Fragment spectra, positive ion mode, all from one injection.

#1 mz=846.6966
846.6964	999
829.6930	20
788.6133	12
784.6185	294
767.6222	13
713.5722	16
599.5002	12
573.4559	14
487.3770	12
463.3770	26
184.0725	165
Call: [M+H]+ of PC 40:0, C48H96NO8P (rule-based lipid annotation). Retention time: 8.9 min.
Peak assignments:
- 846.6964 = precursor
- 788.6133 = C44H87NO8P+ (C4H10 lost)
- 784.6185 = C45H87NO7P+ (C3H10O lost)
- 463.3770 = C29H51O4+
- 184.0725 = C5H15NO4P+

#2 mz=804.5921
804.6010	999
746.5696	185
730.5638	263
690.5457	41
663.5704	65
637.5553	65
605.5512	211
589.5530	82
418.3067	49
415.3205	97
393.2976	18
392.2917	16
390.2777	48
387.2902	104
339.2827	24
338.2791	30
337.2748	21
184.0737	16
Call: No annotation. Retention time: 7.3 min.

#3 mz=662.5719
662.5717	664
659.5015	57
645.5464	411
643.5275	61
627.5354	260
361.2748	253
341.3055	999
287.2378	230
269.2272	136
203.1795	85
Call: Fragments are those of a diacylglycerol. Mass fits DG 18:0_20:4, C41H72O5, as [M+NH4]+. Retention time: 8.1 min.
Peak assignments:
- 662.5717 = precursor
- 645.5464 = C41H73O5+ (NH3 lost)
- 627.5354 = C41H71O4+ (H2O + NH3 lost)
- 361.2748 = C23H37O3+
- 341.3055 = C21H41O3+
- 287.2378 = C20H31O+
- 269.2272 = C20H29+
- 203.1795 = C15H23+

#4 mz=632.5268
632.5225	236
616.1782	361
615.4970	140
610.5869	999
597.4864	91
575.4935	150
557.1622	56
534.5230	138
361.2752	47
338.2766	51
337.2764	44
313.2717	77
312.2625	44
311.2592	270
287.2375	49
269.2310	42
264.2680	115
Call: [M+NH4]+ of DG 16:1_20:4, C39H66O5 (rule-based lipid annotation). Double-bond positions are not determined. Retention time: 7.1 min.
Peak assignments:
- 632.5225 = precursor
- 615.4970 = C39H67O5+ (NH3 lost)
- 597.4864 = C39H65O4+ (H2O + NH3 lost)
- 575.4935 = C36H65NO4+•
- 534.5230 = C35H68NO2+ (C4H2O3 lost)
- 361.2752 = C23H37O3+
- 311.2592 = C19H35O3+
- 287.2375 = C20H31O+
- 264.2680 = C18H34N+

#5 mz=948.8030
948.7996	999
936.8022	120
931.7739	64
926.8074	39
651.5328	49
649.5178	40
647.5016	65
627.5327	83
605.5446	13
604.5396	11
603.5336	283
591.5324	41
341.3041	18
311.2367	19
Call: Ion formula C61H106NO6+; adduct and structure open. Retention time: 10.3 min.
Peak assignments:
- 948.7996 = precursor
- 931.7739 = C61H103O6+ (NH3 lost)
- 651.5328 = C43H71O4+
- 649.5178 = C43H69O4+
- 647.5016 = C43H67O4+
- 627.5327 = C41H71O4+
- 603.5336 = C39H71O4+
- 591.5324 = C38H71O4+
- 341.3041 = C21H41O3+
- 311.2367 = C22H31O+

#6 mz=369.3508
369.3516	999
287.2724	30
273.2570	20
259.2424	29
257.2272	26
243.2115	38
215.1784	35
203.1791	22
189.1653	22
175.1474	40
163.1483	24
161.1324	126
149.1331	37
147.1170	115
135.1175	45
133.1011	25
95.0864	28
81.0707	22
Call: Ion formula C27H45+; adduct and structure open. Class: Steroids and steroid derivatives. Retention time: 10.7 min.
Peak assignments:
- 369.3516 = precursor
- 287.2724 = C21H35+ (C6H10 lost)
- 273.2570 = C20H33+ (C7H12 lost)
- 259.2424 = C19H31+
- 257.2272 = C19H29+
- 243.2115 = C18H27+
- 215.1784 = C16H23+
- 203.1791 = C15H23+
- 175.1474 = C13H19+
- 163.1483 = C12H19+
- 161.1324 = C12H17+
- 149.1331 = C11H17+
- 147.1170 = C11H15+
- 135.1175 = C10H15+
- 133.1011 = C10H13+
- 95.0864 = C7H11+
- 81.0707 = C6H9+

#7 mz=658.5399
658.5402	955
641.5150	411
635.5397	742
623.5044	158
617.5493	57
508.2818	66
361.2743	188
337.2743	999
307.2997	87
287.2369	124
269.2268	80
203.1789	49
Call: Level 3: DG 18:2_20:4 | C41H68O5 | [M+NH4]+. Retention time: 7.2 min.
Peak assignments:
- 658.5402 = precursor
- 641.5150 = C41H69O5+ (NH3 lost)
- 623.5044 = C41H67O4+ (H2O + NH3 lost)
- 361.2743 = C23H37O3+
- 337.2743 = C21H37O3+
- 307.2997 = C21H39O+
- 287.2369 = C20H31O+
- 269.2268 = C20H29+
- 203.1789 = C15H23+

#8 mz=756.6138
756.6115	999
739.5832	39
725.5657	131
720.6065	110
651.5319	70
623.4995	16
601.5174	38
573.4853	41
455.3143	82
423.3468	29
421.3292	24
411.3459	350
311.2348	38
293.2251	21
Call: triacylglycerol; TG 44:6; C47H78O6; [M+NH4]+. Retention time: 8.8 min.
Peak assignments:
- 756.6115 = precursor
- 739.5832 = C47H79O6+ (NH3 lost)
- 651.5319 = C43H71O4+
- 601.5174 = C39H69O4+
- 573.4853 = C37H65O4+
- 455.3143 = C29H43O4+
- 423.3468 = C26H47O4+
- 421.3292 = C26H45O4+
- 411.3459 = C25H47O4+
- 293.2251 = C22H29+

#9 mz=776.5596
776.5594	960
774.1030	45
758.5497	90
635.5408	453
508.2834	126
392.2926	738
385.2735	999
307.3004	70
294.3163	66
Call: Ion formula C45H79NO7P+; adduct and structure open. Class: Glycerophospholipids. Retention time: 7.2 min.
Peak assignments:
- 776.5594 = precursor
- 758.5497 = C45H77NO6P+ (H2O lost)
- 635.5408 = C43H71O3+
- 508.2834 = C27H43NO6P+
- 307.3004 = C21H39O+
- 294.3163 = C20H40N+

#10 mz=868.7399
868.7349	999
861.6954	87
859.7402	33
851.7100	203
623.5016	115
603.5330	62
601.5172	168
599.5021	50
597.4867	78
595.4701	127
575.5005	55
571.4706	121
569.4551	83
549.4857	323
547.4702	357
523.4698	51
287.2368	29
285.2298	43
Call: Lipid: TG 52:6 (C55H94O6, [M+NH4]+). Retention time: 9.9 min.
Peak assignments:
- 868.7349 = precursor
- 851.7100 = C55H95O6+ (NH3 lost)
- 623.5016 = C41H67O4+
- 603.5330 = C39H71O4+
- 601.5172 = C39H69O4+
- 599.5021 = C39H67O4+
- 597.4867 = C39H65O4+
- 595.4701 = C39H63O4+
- 575.5005 = C37H67O4+
- 571.4706 = C37H63O4+
- 569.4551 = C37H61O4+
- 549.4857 = C35H65O4+
- 547.4702 = C35H63O4+
- 523.4698 = C33H63O4+
- 287.2368 = C20H31O+

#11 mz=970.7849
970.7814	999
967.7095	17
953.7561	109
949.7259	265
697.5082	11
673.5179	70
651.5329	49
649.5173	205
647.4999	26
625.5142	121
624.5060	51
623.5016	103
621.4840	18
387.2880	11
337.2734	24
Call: [M+NH4]+ of TG 60:11, C63H100O6 (rule-based lipid annotation). Retention time: 9.9 min.
Peak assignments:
- 970.7814 = precursor
- 953.7561 = C63H101O6+ (NH3 lost)
- 673.5179 = C45H69O4+
- 651.5329 = C43H71O4+
- 649.5173 = C43H69O4+
- 647.4999 = C43H67O4+
- 623.5016 = C41H67O4+
- 387.2880 = C25H39O3+
- 337.2734 = C21H37O3+

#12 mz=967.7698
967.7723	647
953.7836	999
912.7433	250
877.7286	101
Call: No confident match or formula. Retention time: 8.9 min.

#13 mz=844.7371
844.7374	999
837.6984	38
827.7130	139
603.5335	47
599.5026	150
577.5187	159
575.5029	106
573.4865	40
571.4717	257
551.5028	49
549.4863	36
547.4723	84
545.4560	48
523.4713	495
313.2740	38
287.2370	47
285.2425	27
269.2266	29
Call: Level 3: TG 50:4 | C53H94O6 | [M+NH4]+. Retention time: 10.0 min.
Peak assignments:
- 844.7374 = precursor
- 827.7130 = C53H95O6+ (NH3 lost)
- 603.5335 = C39H71O4+
- 599.5026 = C39H67O4+
- 577.5187 = C37H69O4+
- 575.5029 = C37H67O4+
- 573.4865 = C37H65O4+
- 571.4717 = C37H63O4+
- 551.5028 = C35H67O4+
- 549.4863 = C35H65O4+
- 547.4723 = C35H63O4+
- 545.4560 = C35H61O4+
- 523.4713 = C33H63O4+
- 313.2740 = C19H37O3+
- 287.2370 = C20H31O+
- 285.2425 = C17H33O3+
- 269.2266 = C20H29+

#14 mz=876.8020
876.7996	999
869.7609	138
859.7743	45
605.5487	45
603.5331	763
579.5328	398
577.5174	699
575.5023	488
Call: Lipid: TG 52:2 (C55H102O6, [M+NH4]+). Retention time: 10.7 min.
Peak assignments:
- 876.7996 = precursor
- 859.7743 = C55H103O6+ (NH3 lost)
- 605.5487 = C39H73O4+
- 603.5331 = C39H71O4+
- 579.5328 = C37H71O4+
- 577.5174 = C37H69O4+
- 575.5023 = C37H67O4+

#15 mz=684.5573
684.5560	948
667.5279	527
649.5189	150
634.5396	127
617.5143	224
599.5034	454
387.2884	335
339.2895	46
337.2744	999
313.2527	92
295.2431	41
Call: diacylglycerol; DG 18:2_22:5; C43H70O5; [M+NH4]+. Retention time: 7.3 min.
Peak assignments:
- 684.5560 = precursor
- 667.5279 = C43H71O5+ (NH3 lost)
- 649.5189 = C43H69O4+ (H2O + NH3 lost)
- 634.5396 = C39H72NO5+ (C4H2 lost)
- 617.5143 = C39H69O5+ (C4H5N lost)
- 599.5034 = C39H67O4+ (C4H7NO lost)
- 387.2884 = C25H39O3+
- 339.2895 = C21H39O3+
- 337.2744 = C21H37O3+
- 313.2527 = C22H33O+
- 295.2431 = C22H31+

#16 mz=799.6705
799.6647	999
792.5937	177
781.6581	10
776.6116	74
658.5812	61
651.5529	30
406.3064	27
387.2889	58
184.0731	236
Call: sphingomyelin; SM 41:2;O2; C46H91N2O6P; [M+H]+. Retention time: 7.5 min.
Peak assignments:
- 799.6647 = precursor
- 781.6581 = C46H90N2O5P+ (H2O lost)
- 406.3064 = C21H45NO4P+
- 387.2889 = C25H39O3+
- 184.0731 = C5H15NO4P+

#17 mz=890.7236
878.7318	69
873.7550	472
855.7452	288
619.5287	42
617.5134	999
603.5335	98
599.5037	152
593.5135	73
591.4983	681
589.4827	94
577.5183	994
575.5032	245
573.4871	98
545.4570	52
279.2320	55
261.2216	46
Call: Ion formula probably C57H96NO6+. Retention time: 9.7 min.
Peak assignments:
- 619.5287 = C39H71O5+
- 617.5134 = C39H69O5+
- 603.5335 = C39H71O4+
- 599.5037 = C39H67O4+
- 593.5135 = C37H69O5+
- 591.4983 = C37H67O5+
- 589.4827 = C37H65O5+
- 577.5183 = C37H69O4+
- 575.5032 = C37H67O4+
- 573.4871 = C37H65O4+
- 545.4570 = C35H61O4+
- 279.2320 = C18H31O2+
- 261.2216 = C18H29O+

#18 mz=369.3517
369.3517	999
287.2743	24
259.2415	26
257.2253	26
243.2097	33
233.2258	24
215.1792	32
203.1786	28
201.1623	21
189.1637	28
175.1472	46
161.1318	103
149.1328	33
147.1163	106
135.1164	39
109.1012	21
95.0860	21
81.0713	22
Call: Ion formula C27H45+; adduct and structure open. Retention time: 11.0 min.
Peak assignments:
- 369.3517 = precursor
- 287.2743 = C21H35+ (C6H10 lost)
- 259.2415 = C19H31+
- 257.2253 = C19H29+
- 243.2097 = C18H27+
- 233.2258 = C17H29+
- 215.1792 = C16H23+
- 203.1786 = C15H23+
- 189.1637 = C14H21+
- 175.1472 = C13H19+
- 161.1318 = C12H17+
- 149.1328 = C11H17+
- 147.1163 = C11H15+
- 135.1164 = C10H15+
- 109.1012 = C8H13+
- 95.0860 = C7H11+

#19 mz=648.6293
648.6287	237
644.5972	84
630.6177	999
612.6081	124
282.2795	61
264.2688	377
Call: Level 3: Cer 18:1;O2/24:1 | C42H81NO3 | [M+H]+. Retention time: 8.5 min.
Peak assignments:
- 648.6287 = precursor
- 630.6177 = C42H80NO2+ (H2O lost)
- 612.6081 = C42H78NO+ (2 H2O lost)
- 282.2795 = C18H36NO+
- 264.2688 = C18H34N+

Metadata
Source: Rattus norvegicus
Preparation in this study: Lipid extraction from supraspinatus muscle.
Material: supraspinatus muscle
Time: 30 days after surgery
Setting: left shoulder
Health: rotator cuff tear
Dataset: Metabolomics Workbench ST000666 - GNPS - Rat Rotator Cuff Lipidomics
